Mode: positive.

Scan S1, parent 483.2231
483.220:66[C24H35O10+ precursor] 236.173:174 235.170:999[C15H23O2+] 218.162:21 217.159:117[C15H21O+] 199.149:31 189.164:19 175.148:38 175.112:36 173.133:31 161.096:48[C11H13O+] 159.117:74[C12H15+] 147.081:91[C10H11O+] 135.081:19 133.102:24 127.040:42[C6H7O3+] 121.102:24 121.065:22 119.086:31 109.029:28 107.086:18 105.070:28 105.019:31 97.029:22 87.008:22 85.029:84[C4H5O2+] 81.034:22 69.034:34
Annotation: The ion is C24H35O10+. Class: Prenol lipids. Retention time: 13.2 min.

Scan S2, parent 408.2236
408.227:999[C18H34NO9+ precursor] 363.165:114 345.152:50 341.123:22 278.131:43 277.129:254[C12H21O7+] 267.079:27 259.118:218[C12H19O6+] 252.243:26 191.093:51[C8H15O5+] 173.081:95[C8H13O4+] 163.199:21 155.071:109[C8H11O3+] 105.056:27[C4H9O3+] 87.045:135[C4H7O2+] 74.902:19 70.038:20 69.034:412[C4H5O+] 63.977:17
Annotation: Likely formula C18H30O9 ([M+NH4]+, ion C18H34NO9+). Class: Carboxylic acids and derivatives. Retention time: 13.1 min.
Possible structures for C18H30O9 [M+NH4]+ (probability): CCOC(=O)CC(C)OC(=O)CC(C)OC(=O)CC(C)OC(=O)CC(C)O (in silico) 0.21 | something else 0.79

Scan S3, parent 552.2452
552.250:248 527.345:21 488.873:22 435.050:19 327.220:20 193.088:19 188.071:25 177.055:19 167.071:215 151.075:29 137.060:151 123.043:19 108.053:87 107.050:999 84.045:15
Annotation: Unknown. Retention time: 13.1 min.

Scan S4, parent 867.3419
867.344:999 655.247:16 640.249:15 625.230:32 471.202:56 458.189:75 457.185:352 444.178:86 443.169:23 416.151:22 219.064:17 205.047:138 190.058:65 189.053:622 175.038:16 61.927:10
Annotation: Unassigned. Retention time: 13.2 min.

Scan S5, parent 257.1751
240.168:92 239.165:446[C14H23O3+] 222.158:179 221.154:786[C14H21O2+] 194.163:245 193.159:999[C13H21O+] 175.149:172[C13H19+] 161.133:89[C12H17+] 155.107:114[C9H15O2+] 137.097:75[C9H13O+] 133.102:82[C10H13+] 127.112:251[C8H15O+] 125.060:225[C7H9O2+] 123.081:147[C8H11O+] 119.086:163[C9H11+] 113.060:355[C6H9O2+] 109.102:132[C8H13+] 105.071:87[C8H9+] 99.081:267[C6H11O+] 97.066:579[C6H9O+] 95.086:318[C7H11+] 93.071:101[C7H9+] 91.055:88[C7H7+] 83.050:94[C5H7O+] 81.070:138[C6H9+] 79.055:370[C6H7+] 71.086:240[C5H11+] 67.055:204[C5H7+]
Annotation: The ion is C14H25O4+. Retention time: 13.1 min.

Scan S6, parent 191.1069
191.107:999[C12H15O2+ precursor] 174.101:111 173.133:87 173.097:465[C12H13O+] 163.112:174[C11H15O+] 155.086:166[C12H11+] 149.097:119[C10H13O+] 147.081:117[C10H11O+] 145.102:373[C11H13+] 145.065:75[C10H9O+] 135.081:89[C9H11O+] 133.102:134[C10H13+] 133.065:496[C9H9O+] 131.086:297[C10H11+] 131.050:99[C9H7O+] 129.071:90[C10H9+] 121.102:114[C9H13+] 117.070:117[C9H9+] 107.086:110[C8H11+] 107.050:290[C7H7O+] 105.070:298[C8H9+] 97.066:94[C6H9O+] 95.050:172[C6H7O+] 93.071:101[C7H9+] 91.055:227[C7H7+] 79.055:127[C6H7+] 67.055:144[C5H7+] 58.066:101
Annotation: The ion is C12H15O2+. Retention time: 13.2 min.

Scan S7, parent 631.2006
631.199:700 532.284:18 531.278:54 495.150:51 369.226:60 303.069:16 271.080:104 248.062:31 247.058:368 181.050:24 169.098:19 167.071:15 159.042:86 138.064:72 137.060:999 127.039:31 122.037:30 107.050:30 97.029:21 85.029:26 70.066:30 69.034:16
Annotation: Unassigned. Retention time: 13.1 min.

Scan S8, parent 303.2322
303.232:452[C20H31O2+ precursor] 286.079:81 285.224:128[C20H29O+] 285.077:142 257.081:190 229.087:177 227.071:179 199.149:203[C15H19+] 163.112:81[C11H15O+] 147.117:79[C11H15+] 145.102:203[C11H13+] 135.117:102[C10H15+] 133.101:111[C10H13+] 127.112:91[C8H15O+] 123.081:96[C8H11O+] 121.102:245[C9H13+] 119.086:175[C9H11+] 109.102:88[C8H13+] 107.086:174[C8H11+] 107.050:140[C7H7O+] 105.071:117[C8H9+] 95.086:154[C7H11+] 93.071:999[C7H9+] 91.055:145[C7H7+] 81.071:265[C6H9+] 79.055:109[C6H7+] 71.050:122[C4H7O+] 67.055:74[C5H7+]
Annotation: The ion is C20H31O2+. Retention time: 13.0 min.

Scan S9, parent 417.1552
417.155:513[C22H25O8+ precursor] 400.271:112 399.145:44[C22H23O7+] 382.261:192 364.250:139 191.071:405[C11H11O3+] 182.053:70 181.050:999[C9H9O4+] 173.061:77[C11H9O2+] 168.074:85 167.071:722[C9H11O3+] 163.075:103[C10H11O2+] 145.065:83[C10H9O+] 137.060:168[C8H9O2+] 131.049:95[C9H7O+] 121.102:42[C9H13+] 107.086:72[C8H11+] 107.050:175[C7H7O+] 106.051:324 105.070:76[C8H9+] 103.055:81[C8H7+] 97.065:42[C6H9O+] 95.086:98[C7H11+] 93.070:85[C7H9+] 88.040:73 81.071:180[C6H9+] 79.055:85[C6H7+] 60.045:226
Annotation: The ion is C22H25O8+. Retention time: 13.1 min.

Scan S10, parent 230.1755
230.175:49[C12H24NO3+ precursor] 213.168:205 213.066:52 212.165:999[C12H22NO2+] 212.092:16 189.066:14 187.075:61 185.173:17 185.072:29 184.170:209[C11H22NO+] 128.108:17 121.102:86[C9H13+] 118.087:33 114.092:54[C6H12NO+] 107.086:16 101.080:34 100.076:375[C5H10NO+] 98.061:68[C5H8NO+] 97.029:39 95.086:61[C7H11+] 93.071:15 86.061:33 83.050:15 81.070:15 79.055:27 72.045:337[C3H6NO+] 69.071:35 69.034:104[C4H5O+]
Annotation: Likely formula C12H23NO3 ([M+H]+, ion C12H24NO3+). Retention time: 13.3 min.
Possible structures for C12H23NO3 [M+H]+ (probability): 10-(dimethylamino)-10-oxodecanoic acid, CN(C)C(=O)CCCCCCCCC(=O)O (in silico) 0.21 | something else 0.79

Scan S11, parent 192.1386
192.139:779[C12H18NO+ precursor] 175.148:188 175.088:98 161.060:348 151.112:78[C10H15O+] 147.117:102[C11H15+] 133.102:233[C10H13+] 133.065:999[C9H9O+] 128.019:67 123.081:70[C8H11O+] 119.086:166[C9H11+] 119.050:78[C8H7O+] 109.102:89[C8H13+] 108.045:64[C6H6NO+] 107.086:105[C8H11+] 105.071:795[C8H9+] 99.081:114[C6H11O+] 98.061:212[C5H8NO+] 95.086:102[C7H11+] 95.050:67[C6H7O+] 93.071:106[C7H9+] 91.055:147[C7H7+] 86.061:74[C4H8NO+] 81.071:93[C6H9+] 79.055:605[C6H7+] 71.086:122[C5H11+] 67.055:110[C5H7+] 58.066:180[C3H8N+]
Annotation: The ion is C12H18NO+. Retention time: 13.1 min.

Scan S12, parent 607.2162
607.217:999[C31H36NaO11+ precursor] 411.138:37 410.135:118[C21H23NaO7+•] 409.127:6[C21H22NaO7+] 396.114:14 395.111:49[C20H20NaO7+] 393.128:16 392.124:50 381.131:19 380.123:30 379.118:10[C20H20NaO6+] 377.101:25[C20H18NaO6+] 365.100:11 363.121:8 362.110:8 361.106:20[C20H18NaO5+] 201.124:7 86.097:7
Annotation: Likely formula C31H36O11 ([M+Na]+, ion C31H36NaO11+). Class: 2-arylbenzofuran flavonoids. Retention time: 13.0 min.
Possible structures for C31H36O11 [M+Na]+ (probability): buddlenol B, COc1cc(C(O)C(CO)Oc2c(OC)cc(C3Oc4c(OC)cc(C=CCO)cc4C3CO)cc2OC)ccc1O 0.47 | something else 0.53

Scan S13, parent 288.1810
271.172:274 270.171:796[C14H24NO4+] 244.181:422 243.178:149 242.176:758[C13H24NO3+] 224.164:320 217.144:169[C11H21O4+] 159.081:76[C11H11O+] 153.128:135[C10H17O+] 151.039:153[C8H7O3+] 137.060:365[C8H9O2+] 135.118:284[C10H15+] 121.101:74[C9H13+] 119.086:147[C9H11+] 109.102:164[C8H13+] 107.086:147[C8H11+] 97.066:251[C6H9O+] 95.086:315[C7H11+] 95.061:258 93.071:259[C7H9+] 91.055:137[C7H7+] 90.056:999[C3H8NO2+] 83.086:122[C6H11+] 81.071:294[C6H9+] 79.055:74[C6H7+] 69.071:314[C5H9+] 67.055:182[C5H7+] 55.055:130[C4H7+]
Annotation: Likely formula C14H25NO5 ([M+H]+, ion C14H26NO5+). Retention time: 13.2 min.
Possible structures for C14H25NO5 [M+H]+ (probability): CC(NC(=O)CCCCCCCCCC(=O)O)C(=O)O (in silico) 0.12 | something else 0.88

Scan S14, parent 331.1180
331.118:999[C18H19O6+ precursor] 301.071:75[C16H13O6+] 300.098:181 299.092:457[C17H15O5+] 285.076:102 284.068:60 271.097:148[C16H15O4+] 268.074:46 267.064:42 266.057:46 257.080:80 256.074:182[C15H12O4+•] 241.050:123[C14H9O4+] 240.078:121 239.071:132 238.062:47 228.078:60 225.054:42 213.056:87[C13H9O3+] 212.081:84 211.076:363[C14H11O2+] 197.060:48[C13H9O2+] 196.052:71[C13H8O2+•] 193.065:103[C14H9O+] 183.081:135[C13H11O+] 181.066:56[C13H9O+] 165.070:156[C13H9+] 98.985:56
Annotation: The ion is C18H19O6+. Retention time: 13.1 min.

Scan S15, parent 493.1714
493.170:52[C24H29O11+ precursor] 332.122:89 331.119:579[C18H19O6+] 300.097:84 299.092:190 285.077:39 284.069:21 277.216:72 271.097:129 256.074:74 243.103:20 241.051:27 240.078:84 239.071:101[C15H11O3+] 212.081:32 211.076:174[C14H11O2+] 193.065:31 183.081:84[C13H11O+] 167.071:21 137.060:25 135.117:24 121.102:23 108.053:271 107.086:22 107.050:999[C7H7O+] 95.086:20 93.070:22 81.071:38
Annotation: The ion is C24H29O11+. Retention time: 13.2 min.

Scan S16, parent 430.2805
430.279:152[C22H40NO7+ precursor] 413.274:197 412.270:533[C22H38NO6+] 395.264:160 394.260:742[C22H36NO5+] 377.252:296 376.249:888 293.211:283 276.205:137 275.202:505 125.097:686[C8H13O+] 121.102:224[C9H13+] 120.066:217[C4H10NO3+] 119.086:160[C9H11+] 107.086:317[C8H11+] 107.050:190[C7H7O+] 105.070:160[C8H9+] 102.056:999[C4H8NO2+] 95.086:229[C7H11+] 95.050:225[C6H7O+] 93.070:267[C7H9+] 84.081:156[C5H10N+] 81.071:381[C6H9+] 79.055:188[C6H7+] 74.061:221[C3H8NO+] 69.071:197[C5H9+] 67.055:235[C5H7+] 56.050:554[C3H6N+]
Annotation: Likely formula C22H39NO7 ([M+H]+, ion C22H40NO7+). Retention time: 13.1 min.

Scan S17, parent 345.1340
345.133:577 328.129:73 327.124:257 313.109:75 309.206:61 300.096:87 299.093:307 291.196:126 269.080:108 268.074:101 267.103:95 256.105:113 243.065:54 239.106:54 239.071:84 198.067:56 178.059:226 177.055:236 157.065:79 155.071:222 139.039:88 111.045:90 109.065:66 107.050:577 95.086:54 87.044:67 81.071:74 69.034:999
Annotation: Unassigned. Retention time: 13.1 min.

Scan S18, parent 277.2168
277.217:999[C18H29O2+ precursor] 259.206:102[C18H27O+] 259.132:66 159.118:33[C12H15+] 149.133:140[C11H17+] 147.117:89[C11H15+] 135.117:411[C10H15+] 133.102:87[C10H13+] 131.086:35[C10H11+] 121.102:276[C9H13+] 119.086:86[C9H11+] 109.102:106[C8H13+] 109.066:34[C7H9O+] 107.086:289[C8H11+] 105.071:81[C8H9+] 105.055:167 95.086:302[C7H11+] 93.071:444[C7H9+] 91.055:105[C7H7+] 87.045:511[C4H7O2+] 83.086:70[C6H11+] 81.071:279[C6H9+] 79.055:256[C6H7+] 71.050:37[C4H7O+] 69.071:107[C5H9+] 69.034:515[C4H5O+] 67.055:183[C5H7+] 55.055:75[C4H7+]
Annotation: The ion is C18H29O2+. Retention time: 13.1 min.

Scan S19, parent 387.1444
387.143:297[C21H23O7+ precursor] 358.137:267 357.134:999[C20H21O6+] 329.139:211[C19H21O5+] 326.112:173 325.108:533[C19H17O5+] 313.108:66 297.113:187 283.097:64 269.118:88 254.092:82 253.086:183[C16H13O3+] 247.097:94[C14H15O4+] 239.071:75[C15H11O3+] 236.084:95 217.086:94[C13H13O3+] 187.076:74[C12H11O2+] 181.050:280[C9H9O4+] 159.081:90[C11H11O+] 154.058:67 153.055:686[C8H9O3+] 137.061:99[C8H9O2+] 125.060:184[C7H9O2+] 121.029:266[C7H5O2+] 111.045:298[C6H7O2+] 110.037:155[C6H6O2+•] 107.050:72[C7H7O+] 65.039:137[C5H5+]
Annotation: The ion is C21H23O7+. Retention time: 13.0 min.

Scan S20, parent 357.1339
357.134:999[C20H21O6+ precursor] 329.139:113 326.112:105 325.108:435[C19H17O5+] 298.117:45 297.113:176[C18H17O4+] 282.089:64[C17H14O4+•] 269.118:71[C17H17O3+] 267.103:40[C17H15O3+] 254.093:82 253.087:203[C16H13O3+] 251.107:49[C17H15O2+] 247.097:218[C14H15O4+] 239.071:82[C15H11O3+] 237.091:42 236.084:49[C16H12O2+•] 226.063:61[C14H10O3+•] 225.091:60[C15H13O2+] 223.076:39[C15H11O2+] 219.081:56[C16H11O+] 207.081:35[C15H11O+] 195.081:45[C14H11O+] 191.086:34[C15H11+] 181.050:85[C9H9O4+] 159.081:51[C11H11O+] 153.055:54[C8H9O3+] 121.029:249[C7H5O2+] 111.045:37[C6H7O2+]
Annotation: The ion is C20H21O6+. Retention time: 13.1 min.

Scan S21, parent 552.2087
552.213:21[C26H34NO12+ precursor] 500.085:19 342.136:18 177.056:21 168.074:24 167.071:108[C9H11O3+] 161.061:15 153.055:20 137.069:22 137.060:151[C8H9O2+] 125.060:17 109.065:16 108.053:83 107.050:999[C7H7O+] 68.087:12 52.985:12
Annotation: Ion formula probably C26H34NO12+. Retention time: 13.1 min.

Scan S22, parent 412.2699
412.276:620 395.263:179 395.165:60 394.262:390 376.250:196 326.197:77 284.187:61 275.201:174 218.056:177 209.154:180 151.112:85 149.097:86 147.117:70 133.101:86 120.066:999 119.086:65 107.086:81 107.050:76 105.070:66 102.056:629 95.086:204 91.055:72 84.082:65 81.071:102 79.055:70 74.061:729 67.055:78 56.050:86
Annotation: Not annotated. Retention time: 13.0 min.

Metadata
Source: Cyrtopodium glutiniferum
Mass spectrometer: Q Exactive Plus
Preparation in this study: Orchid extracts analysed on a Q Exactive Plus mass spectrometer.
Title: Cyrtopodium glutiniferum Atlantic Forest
